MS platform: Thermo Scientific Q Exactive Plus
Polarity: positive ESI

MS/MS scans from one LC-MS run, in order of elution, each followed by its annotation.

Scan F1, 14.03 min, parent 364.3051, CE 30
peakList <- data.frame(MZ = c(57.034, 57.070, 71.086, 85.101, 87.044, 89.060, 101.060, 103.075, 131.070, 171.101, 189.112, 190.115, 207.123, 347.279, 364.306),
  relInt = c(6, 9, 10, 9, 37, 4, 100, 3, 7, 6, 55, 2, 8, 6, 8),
  ann = c("C3H5O+", "C4H9+", "C5H11+", "C6H13+", "C4H7O2+", NA, "C5H9O2+", NA, "C6H11O3+", "C9H15O3+", "C9H17O4+", NA, "C9H19O5+", "C19H39O5+", "precursor"))
Best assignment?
Likely formula C19H38O5 ([M+NH4]+, ion C19H42NO5+). Class: Organooxygen compounds. (p = 0.97).
Ranked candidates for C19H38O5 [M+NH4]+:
- 2-(decoxymethyl)-1,4,7,10-tetraoxacyclododecane, CCCCCCCCCCOCC1COCCOCCOCCO1: 34%
- CCCCCCCCCCOCCOCCOCCOCC(C)=O (in silico): 5%
- none of these: 61%

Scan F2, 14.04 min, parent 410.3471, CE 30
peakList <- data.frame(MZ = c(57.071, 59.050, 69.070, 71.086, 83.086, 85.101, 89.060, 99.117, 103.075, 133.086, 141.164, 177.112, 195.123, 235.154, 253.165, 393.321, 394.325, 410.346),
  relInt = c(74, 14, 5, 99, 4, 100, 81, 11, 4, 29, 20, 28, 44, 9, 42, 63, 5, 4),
  ann = c("C4H9+", "C3H7O+", "C5H9+", "C5H11+", "C6H11+", "C6H13+", NA, "C7H15+", NA, NA, "C10H21+", NA, "C8H19O5+", NA, "C11H25O6+", "C21H45O6+", NA, "precursor"))
What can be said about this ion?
Likely formula C21H44O6 ([M+NH4]+, ion C21H48NO6+). (p = 0.98).
Ranked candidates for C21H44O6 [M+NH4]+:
- CCCCCCCCCCOCCCOCCOCCOCCOCCO (in silico): 6%
- CCCCCCCCCCOCC(C)OCCOCCOCCOCCO (in silico): 5%
- none of these: 89%

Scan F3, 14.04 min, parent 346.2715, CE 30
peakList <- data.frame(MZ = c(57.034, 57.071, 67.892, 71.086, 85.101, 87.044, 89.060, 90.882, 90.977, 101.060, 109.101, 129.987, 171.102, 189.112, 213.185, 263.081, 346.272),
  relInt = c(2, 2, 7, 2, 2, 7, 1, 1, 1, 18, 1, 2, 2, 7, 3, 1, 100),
  ann = c("C3H5O+", "C4H9+", NA, "C5H11+", "C6H13+", "C4H7O2+", NA, NA, NA, "C5H9O2+", "C8H13+", NA, NA, NA, "C13H25O2+", NA, "precursor"))
Best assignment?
Lipid NAE 18:2 (C20H37NO2, [M+Na]+); chains and positions are not fixed. Another ion of the same compound would help confirm this. (p = 0.92)

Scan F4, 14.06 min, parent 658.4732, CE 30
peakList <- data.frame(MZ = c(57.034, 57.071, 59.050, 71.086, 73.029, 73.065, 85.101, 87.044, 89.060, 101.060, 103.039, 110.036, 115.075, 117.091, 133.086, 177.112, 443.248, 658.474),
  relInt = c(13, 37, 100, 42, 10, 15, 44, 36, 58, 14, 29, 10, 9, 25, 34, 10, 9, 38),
  ann = c("C3H5O+", "C4H9+", "C3H7O+", "C5H11+", "C3H5O2+", "C4H9O+", "C6H13+", "C4H7O2+", "C4H9O2+", "C5H9O2+", "C4H7O3+", NA, "C6H11O2+", "C6H13O2+", NA, "C8H17O4+", "C19H39O11+", "precursor"))
What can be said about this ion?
Likely formula C32H64O12 ([M+NH4]+, ion C32H68NO12+). (p = 0.93)

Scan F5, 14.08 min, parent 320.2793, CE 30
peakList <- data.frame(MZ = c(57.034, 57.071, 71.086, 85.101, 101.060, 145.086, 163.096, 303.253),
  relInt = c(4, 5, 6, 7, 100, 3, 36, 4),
  ann = c(NA, "C4H9+", "C5H11+", "C6H13+", "C5H9O2+", NA, "C7H15O4+", NA))
Which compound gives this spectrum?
Likely formula C17H34O4 ([M+NH4]+, ion C17H38NO4+). Class: Organooxygen compounds. (p = 0.98)

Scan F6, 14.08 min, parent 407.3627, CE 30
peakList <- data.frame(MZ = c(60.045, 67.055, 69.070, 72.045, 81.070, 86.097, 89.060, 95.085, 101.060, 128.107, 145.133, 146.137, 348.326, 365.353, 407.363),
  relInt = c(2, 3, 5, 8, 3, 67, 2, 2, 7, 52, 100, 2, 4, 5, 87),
  ann = c(NA, NA, "C5H9+", "C3H6NO+", NA, "C5H12N+", NA, NA, "C5H9O2+", "C7H14NO+", "C7H17N2O+", NA, "C23H42NO+", "C23H45N2O+", "precursor"))
Best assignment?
Likely formula C25H46N2O2 ([M+H]+, ion C25H47N2O2+). Class: Carboximidic acids and derivatives. (p = 0.94)

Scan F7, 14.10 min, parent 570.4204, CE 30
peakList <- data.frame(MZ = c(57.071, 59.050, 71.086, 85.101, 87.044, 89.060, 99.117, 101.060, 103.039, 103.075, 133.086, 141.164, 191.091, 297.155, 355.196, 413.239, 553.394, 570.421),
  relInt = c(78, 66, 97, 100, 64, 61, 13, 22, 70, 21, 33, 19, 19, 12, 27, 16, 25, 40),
  ann = c("C4H9+", "C3H7O+", "C5H11+", "C6H13+", "C4H7O2+", "C4H9O2+", "C7H15+", "C5H9O2+", "C4H7O3+", "C5H11O2+", NA, "C10H21+", "C8H15O5+", "C12H25O8+", "C15H31O9+", "C18H37O10+", "C28H57O10+", "precursor"))
Which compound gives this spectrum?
Likely formula C28H56O10 ([M+NH4]+, ion C28H60NO10+). Class: Carboxylic acids and derivatives. (p = 0.93)

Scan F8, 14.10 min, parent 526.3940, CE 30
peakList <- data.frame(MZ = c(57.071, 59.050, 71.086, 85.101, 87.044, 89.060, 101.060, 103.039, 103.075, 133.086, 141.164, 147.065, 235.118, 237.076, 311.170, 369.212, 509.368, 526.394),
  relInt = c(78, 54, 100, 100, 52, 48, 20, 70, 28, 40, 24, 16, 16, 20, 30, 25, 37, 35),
  ann = c("C4H9+", "C3H7O+", "C5H11+", "C6H13+", "C4H7O2+", "C4H9O2+", "C5H9O2+", "C4H7O3+", "C5H11O2+", NA, "C10H21+", "C6H11O4+", "C10H19O6+", NA, "C13H27O8+", "C16H33O9+", "C26H53O9+", "precursor"))
Which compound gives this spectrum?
Likely formula C26H52O9 ([M+NH4]+, ion C26H56NO9+). Class: Carboxylic acids and derivatives. (p = 0.95)

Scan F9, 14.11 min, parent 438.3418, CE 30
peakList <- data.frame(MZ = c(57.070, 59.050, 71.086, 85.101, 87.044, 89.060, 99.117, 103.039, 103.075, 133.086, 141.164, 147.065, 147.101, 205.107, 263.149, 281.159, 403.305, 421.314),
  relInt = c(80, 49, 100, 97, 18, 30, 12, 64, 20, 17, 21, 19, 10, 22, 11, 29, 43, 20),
  ann = c("C4H9+", "C3H7O+", "C5H11+", "C6H13+", "C4H7O2+", "C4H9O2+", "C7H15+", "C4H7O3+", "C5H11O2+", NA, "C10H21+", "C6H11O4+", "C7H15O3+", "C9H17O5+", NA, "C12H25O7+", "C22H43O6+", "C22H45O7+"))
Annotation?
Likely formula C22H44O7 ([M+NH4]+, ion C22H48NO7+). (p = 0.87)

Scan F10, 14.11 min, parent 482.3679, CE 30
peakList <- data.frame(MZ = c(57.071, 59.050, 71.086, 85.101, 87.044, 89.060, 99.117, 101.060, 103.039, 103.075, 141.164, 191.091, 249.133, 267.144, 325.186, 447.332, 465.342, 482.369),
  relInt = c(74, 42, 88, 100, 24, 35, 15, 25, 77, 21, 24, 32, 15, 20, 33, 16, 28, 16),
  ann = c("C4H9+", "C3H7O+", "C5H11+", "C6H13+", "C4H7O2+", "C4H9O2+", "C7H15+", "C5H9O2+", "C4H7O3+", "C5H11O2+", "C10H21+", "C8H15O5+", "C11H21O6+", "C11H23O7+", "C14H29O8+", "C24H47O7+", "C24H49O8+", "precursor"))
Annotation?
Likely formula C24H48O8 ([M+NH4]+, ion C24H52NO8+). Class: Carboxylic acids and derivatives. (p = 0.92)

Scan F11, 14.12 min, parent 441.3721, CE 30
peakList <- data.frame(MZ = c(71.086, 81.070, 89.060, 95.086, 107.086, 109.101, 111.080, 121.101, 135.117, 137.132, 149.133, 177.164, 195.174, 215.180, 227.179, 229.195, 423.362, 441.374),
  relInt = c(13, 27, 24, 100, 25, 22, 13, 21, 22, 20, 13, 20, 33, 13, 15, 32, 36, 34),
  ann = c("C5H11+", "C6H9+", NA, "C7H11+", "C8H11+", "C8H13+", "C7H11O+", "C9H13+", "C10H15+", "C10H17+", "C11H17+", "C13H21+", "C13H23O+", "C16H23+", "C17H23+", "C17H25+", "C30H47O+", "precursor"))
Best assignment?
Likely formula C30H48O2 ([M+H]+, ion C30H49O2+). Class: Prenol lipids. (p = 0.80).
Ranked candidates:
- Soyaspongenol C, CC1(C)C=CC2(C)CCC3(C)C(=CCC4C5(C)CCC(O)C(C)(CO)C5CCC43C)C2C1 as [M+H]+: 23%
- soyasapogenol B, CC1(C)CC(O)C2(C)CCC3(C)C(=CCC4C5(C)CCC(O)C(C)(CO)C5CCC43C)C2C1 as [M+H-H2O]+: 8%
- CC1C(=O)CCC2C1(C)CCC1C2(C)CCC2(C)C3CC(C)(CO)CCC3(CO)CCC12C as [M+H-H2O]+: 3%
- none of these: 66%

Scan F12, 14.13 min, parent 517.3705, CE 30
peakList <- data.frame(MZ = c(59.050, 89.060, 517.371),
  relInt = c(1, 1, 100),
  ann = c("C3H7O+", "C4H9O2+", "precursor"))
What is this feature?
Likely formula C26H54O8 ([M+Na]+, ion C26H54NaO8+). Class: Organooxygen compounds. Another ion of the same compound would help confirm this. (p = 0.92)

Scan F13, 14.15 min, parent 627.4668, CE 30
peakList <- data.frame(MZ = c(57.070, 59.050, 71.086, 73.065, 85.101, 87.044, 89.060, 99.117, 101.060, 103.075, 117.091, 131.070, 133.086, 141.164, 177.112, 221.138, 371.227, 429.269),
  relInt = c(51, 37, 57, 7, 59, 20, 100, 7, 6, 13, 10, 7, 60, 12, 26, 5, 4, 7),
  ann = c("C4H9+", "C3H7O+", "C5H11+", "C4H9O+", "C6H13+", "C4H7O2+", "C4H9O2+", "C7H15+", "C5H9O2+", "C5H11O2+", "C6H13O2+", "C6H11O3+", NA, "C10H21+", "C8H17O4+", "C10H21O5+", "C16H35O9+", "C19H41O10+"))
Identity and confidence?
Likely formula C32H66O11 ([M+H]+, ion C32H67O11+). Class: Organooxygen compounds. (p = 0.95).
Ranked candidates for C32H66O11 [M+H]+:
- CCCCCCCCCCCCOCCOCCOCCOCCOCCOCCOCCOCCOCCOCCO: 50%
- CC(C)CC(C)CC(CC(C)C)OCCOCCOCCOCCOCCOCCOCCOCCOCCOCCO: 5%
- none of these: 45%

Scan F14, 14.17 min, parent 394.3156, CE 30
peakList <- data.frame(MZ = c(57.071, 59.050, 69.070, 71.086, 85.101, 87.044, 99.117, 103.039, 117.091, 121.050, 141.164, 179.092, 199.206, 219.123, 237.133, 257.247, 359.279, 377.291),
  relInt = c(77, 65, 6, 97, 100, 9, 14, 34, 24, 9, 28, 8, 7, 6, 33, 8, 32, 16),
  ann = c("C4H9+", "C3H7O+", "C5H9+", "C5H11+", "C6H13+", "C4H7O2+", "C7H15+", "C4H7O3+", "C6H13O2+", "C4H9O4+", "C10H21+", "C7H15O5+", "C13H27O+", NA, "C10H21O6+", "C16H33O2+", "C20H39O5+", "C20H41O6+"))
Best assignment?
Likely formula C20H40O6 ([M+NH4]+, ion C20H44NO6+). (p = 0.95)

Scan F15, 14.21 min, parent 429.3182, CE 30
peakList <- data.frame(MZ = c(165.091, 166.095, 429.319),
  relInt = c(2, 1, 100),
  ann = c("C10H13O2+", NA, "precursor"))
Best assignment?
Likely formula C22H46O6 ([M+Na]+, ion C22H46NaO6+). Class: Organooxygen compounds. Another ion of the same compound would help confirm this. (p = 0.92)

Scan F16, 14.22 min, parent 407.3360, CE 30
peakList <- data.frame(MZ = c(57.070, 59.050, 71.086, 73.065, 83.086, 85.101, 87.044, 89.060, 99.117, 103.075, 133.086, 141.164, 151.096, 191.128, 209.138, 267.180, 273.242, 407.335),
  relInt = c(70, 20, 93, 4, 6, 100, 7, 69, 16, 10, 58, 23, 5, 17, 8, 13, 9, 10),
  ann = c("C4H9+", "C3H7O+", "C5H11+", "C4H9O+", "C6H11+", "C6H13+", "C4H7O2+", NA, "C7H15+", "C5H11O2+", NA, "C10H21+", "C6H15O4+", "C9H19O4+", "C9H21O5+", "C12H27O6+", "C16H33O3+", "precursor"))
What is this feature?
The ion is C22H47O6+. Class: Organooxygen compounds. (p = 1.00)

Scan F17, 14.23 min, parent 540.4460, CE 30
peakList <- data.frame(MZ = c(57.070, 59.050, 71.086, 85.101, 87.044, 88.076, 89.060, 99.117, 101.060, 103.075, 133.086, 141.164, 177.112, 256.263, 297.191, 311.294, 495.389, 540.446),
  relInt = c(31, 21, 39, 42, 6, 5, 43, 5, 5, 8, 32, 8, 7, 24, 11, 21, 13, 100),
  ann = c("C4H9+", "C3H7O+", "C5H11+", "C6H13+", "C4H7O2+", NA, NA, "C7H15+", "C5H9O2+", "C5H11O2+", NA, "C10H21+", NA, "C16H34NO+", "C13H29O7+", NA, "C26H55O8+", "precursor"))
Best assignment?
The ion is C28H62NO8+. Class: Organooxygen compounds. (p = 0.98)

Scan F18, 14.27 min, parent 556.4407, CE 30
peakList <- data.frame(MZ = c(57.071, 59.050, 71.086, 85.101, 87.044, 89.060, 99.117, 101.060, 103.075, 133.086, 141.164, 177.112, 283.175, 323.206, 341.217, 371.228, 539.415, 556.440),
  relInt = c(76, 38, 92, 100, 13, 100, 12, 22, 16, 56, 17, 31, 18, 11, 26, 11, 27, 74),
  ann = c("C4H9+", "C3H7O+", "C5H11+", "C6H13+", "C4H7O2+", "C4H9O2+", "C7H15+", "C5H9O2+", "C5H11O2+", NA, "C10H21+", "C8H17O4+", "C12H27O7+", NA, "C15H33O8+", "C16H35O9+", "C28H59O9+", "precursor"))
Which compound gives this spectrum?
Likely formula C28H58O9 ([M+NH4]+, ion C28H62NO9+). Class: Organooxygen compounds. (p = 0.98).
Ranked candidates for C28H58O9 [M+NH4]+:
- CCCCCCCCCCOCC(C)OCC(C)OCCOCCOCCOCCOCCOCCO: 43%
- Octaethylene glycol monododecyl ether, CCCCCCCCCCCCOCCOCCOCCOCCOCCOCCOCCOCCO: 5%
- none of these: 52%

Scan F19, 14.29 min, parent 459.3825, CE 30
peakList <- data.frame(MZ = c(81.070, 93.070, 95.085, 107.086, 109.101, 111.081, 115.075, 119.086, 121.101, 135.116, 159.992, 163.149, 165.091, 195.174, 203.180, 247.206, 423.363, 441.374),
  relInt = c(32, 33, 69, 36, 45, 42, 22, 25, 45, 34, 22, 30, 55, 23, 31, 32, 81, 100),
  ann = c("C6H9+", "C7H9+", "C7H11+", "C8H11+", "C8H13+", "C7H11O+", "C6H11O2+", "C9H11+", "C9H13+", "C10H15+", NA, "C12H19+", "C10H13O2+", "C13H23O+", "C15H23+", "C17H27O+", "C30H47O+", "C30H49O2+"))
What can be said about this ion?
The ion is C30H51O3+. Class: Prenol lipids. (p = 0.99)

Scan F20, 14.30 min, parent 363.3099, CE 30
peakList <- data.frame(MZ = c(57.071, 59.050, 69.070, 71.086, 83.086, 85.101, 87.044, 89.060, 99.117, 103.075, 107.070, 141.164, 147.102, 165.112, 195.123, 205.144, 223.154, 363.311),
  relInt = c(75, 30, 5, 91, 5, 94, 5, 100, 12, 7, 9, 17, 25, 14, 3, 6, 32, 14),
  ann = c("C4H9+", "C3H7O+", "C5H9+", "C5H11+", "C6H11+", "C6H13+", "C4H7O2+", NA, "C7H15+", "C5H11O2+", "C4H11O3+", "C10H21+", "C7H15O3+", "C7H17O4+", NA, "C10H21O4+", "C10H23O5+", "precursor"))
Identity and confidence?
The ion is C20H43O5+. Class: Organooxygen compounds. (p = 1.00)

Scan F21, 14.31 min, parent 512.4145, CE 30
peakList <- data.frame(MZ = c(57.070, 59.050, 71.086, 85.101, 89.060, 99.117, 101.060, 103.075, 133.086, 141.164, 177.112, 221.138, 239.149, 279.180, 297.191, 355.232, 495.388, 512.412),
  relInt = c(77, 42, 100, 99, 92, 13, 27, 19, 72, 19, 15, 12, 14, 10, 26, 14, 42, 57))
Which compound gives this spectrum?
Unassigned.

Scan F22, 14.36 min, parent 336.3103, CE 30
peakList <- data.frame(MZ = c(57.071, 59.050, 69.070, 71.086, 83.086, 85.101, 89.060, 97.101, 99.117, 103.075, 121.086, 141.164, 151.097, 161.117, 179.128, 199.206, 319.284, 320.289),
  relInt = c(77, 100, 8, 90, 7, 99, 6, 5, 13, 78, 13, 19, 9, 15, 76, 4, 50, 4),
  ann = c("C4H9+", "C3H7O+", "C5H9+", "C5H11+", "C6H11+", "C6H13+", NA, "C7H13+", "C7H15+", "C5H11O2+", "C5H13O3+", "C10H21+", "C6H15O4+", "C8H17O3+", "C8H19O4+", NA, "C18H39O4+", NA))
Best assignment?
Likely formula C18H38O4 ([M+NH4]+, ion C18H42NO4+). (p = 0.93)

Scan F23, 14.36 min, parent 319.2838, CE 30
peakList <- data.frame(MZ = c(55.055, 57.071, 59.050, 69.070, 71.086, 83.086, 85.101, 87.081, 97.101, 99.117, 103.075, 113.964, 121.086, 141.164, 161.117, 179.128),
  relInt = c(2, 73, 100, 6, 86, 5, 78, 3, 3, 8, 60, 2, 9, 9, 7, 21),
  ann = c(NA, "C4H9+", "C3H7O+", "C5H9+", "C5H11+", "C6H11+", "C6H13+", NA, NA, "C7H15+", "C5H11O2+", NA, "C5H13O3+", "C10H21+", "C8H17O3+", "C8H19O4+"))
Annotation?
Likely formula C18H38O4 ([M+H]+, ion C18H39O4+). Class: Organooxygen compounds. (p = 0.99)

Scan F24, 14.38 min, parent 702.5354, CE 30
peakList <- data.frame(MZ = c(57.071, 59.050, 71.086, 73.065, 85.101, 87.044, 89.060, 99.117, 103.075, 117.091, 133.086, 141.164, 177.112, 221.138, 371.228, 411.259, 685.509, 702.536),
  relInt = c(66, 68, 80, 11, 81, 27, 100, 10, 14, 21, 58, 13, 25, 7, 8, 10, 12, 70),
  ann = c("C4H9+", "C3H7O+", "C5H11+", "C4H9O+", "C6H13+", "C4H7O2+", "C4H9O2+", "C7H15+", "C5H11O2+", "C6H13O2+", NA, "C10H21+", "C8H17O4+", "C10H21O5+", "C16H35O9+", NA, "C35H73O12+", "precursor"))
What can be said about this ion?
Likely formula C35H72O12 ([M+NH4]+, ion C35H76NO12+). Class: Organooxygen compounds. (p = 0.91).
Ranked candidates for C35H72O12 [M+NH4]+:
- CCCCCCCCCCCCCOCCOCCOCCOCCOCCOCCOCCOCCOCCOCCOCCO: 30%
- CC(C)CCCCCCCCCCOCCOCCOCCOCCOCCOCCOCCOCCOCCOCCOCCO: 8%
- none of these: 62%

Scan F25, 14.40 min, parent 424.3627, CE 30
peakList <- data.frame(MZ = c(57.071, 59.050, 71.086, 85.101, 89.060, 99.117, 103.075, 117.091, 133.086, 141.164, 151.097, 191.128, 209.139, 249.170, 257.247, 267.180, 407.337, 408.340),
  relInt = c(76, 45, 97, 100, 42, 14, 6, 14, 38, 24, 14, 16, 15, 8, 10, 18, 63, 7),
  ann = c("C4H9+", "C3H7O+", "C5H11+", "C6H13+", NA, "C7H15+", "C5H11O2+", "C6H13O2+", NA, "C10H21+", "C6H15O4+", "C9H19O4+", "C9H21O5+", NA, NA, "C12H27O6+", "C22H47O6+", NA))
What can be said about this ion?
Likely formula C22H46O6 ([M+NH4]+, ion C22H50NO6+). Class: Organooxygen compounds. (p = 0.95)

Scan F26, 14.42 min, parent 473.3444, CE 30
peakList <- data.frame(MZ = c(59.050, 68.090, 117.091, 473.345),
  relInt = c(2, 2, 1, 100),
  ann = c("C3H7O+", NA, "C6H13O2+", "precursor"))
What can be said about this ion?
Likely formula C24H50O7 ([M+Na]+, ion C24H50NaO7+). Class: Organooxygen compounds. Another ion of the same compound would help confirm this. (p = 0.90)

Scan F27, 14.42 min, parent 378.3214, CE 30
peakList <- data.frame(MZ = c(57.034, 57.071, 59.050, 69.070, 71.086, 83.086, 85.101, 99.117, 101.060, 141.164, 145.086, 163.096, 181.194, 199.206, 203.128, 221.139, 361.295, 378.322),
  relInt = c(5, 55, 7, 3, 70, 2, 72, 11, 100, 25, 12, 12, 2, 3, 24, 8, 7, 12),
  ann = c("C3H5O+", "C4H9+", "C3H7O+", NA, "C5H11+", NA, "C6H13+", "C7H15+", "C5H9O2+", "C10H21+", "C7H13O3+", "C7H15O4+", NA, NA, "C10H19O4+", NA, "C20H41O5+", "precursor"))
Annotation?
Likely formula C20H40O5 ([M+NH4]+, ion C20H44NO5+). (p = 0.96)

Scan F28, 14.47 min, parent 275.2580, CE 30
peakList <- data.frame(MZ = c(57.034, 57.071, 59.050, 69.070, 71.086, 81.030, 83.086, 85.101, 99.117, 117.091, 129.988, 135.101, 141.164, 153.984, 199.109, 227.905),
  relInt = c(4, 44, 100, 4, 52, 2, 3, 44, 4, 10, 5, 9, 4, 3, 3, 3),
  ann = c(NA, "C4H9+", "C3H7O+", "C5H9+", "C5H11+", NA, NA, "C6H13+", "C7H15+", "C6H13O2+", NA, "C6H15O3+", "C10H21+", NA, NA, NA))
What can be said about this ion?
Likely formula C16H34O3 ([M+H]+, ion C16H35O3+). (p = 0.98).
Ranked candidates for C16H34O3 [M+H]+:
- 1-(1-decoxypropan-2-yloxy)propan-2-ol, CCCCCCCCCCOCC(C)OCC(C)O: 11%
- CC(C)CCCC(C)CCOCC(C)OCC(C)O (in silico): 8%
- none of these: 81%

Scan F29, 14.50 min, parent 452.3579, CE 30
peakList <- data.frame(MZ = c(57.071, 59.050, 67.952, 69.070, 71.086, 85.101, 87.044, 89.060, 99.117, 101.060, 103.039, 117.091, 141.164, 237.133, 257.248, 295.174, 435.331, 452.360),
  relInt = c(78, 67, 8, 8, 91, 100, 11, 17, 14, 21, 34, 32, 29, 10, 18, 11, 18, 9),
  ann = c("C4H9+", "C3H7O+", NA, "C5H9+", "C5H11+", "C6H13+", "C4H7O2+", "C4H9O2+", "C7H15+", "C5H9O2+", "C4H7O3+", "C6H13O2+", "C10H21+", "C10H21O6+", "C16H33O2+", "C13H27O7+", "C23H47O7+", "precursor"))
Identity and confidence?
Likely formula C23H46O7 ([M+NH4]+, ion C23H50NO7+). (p = 0.91)
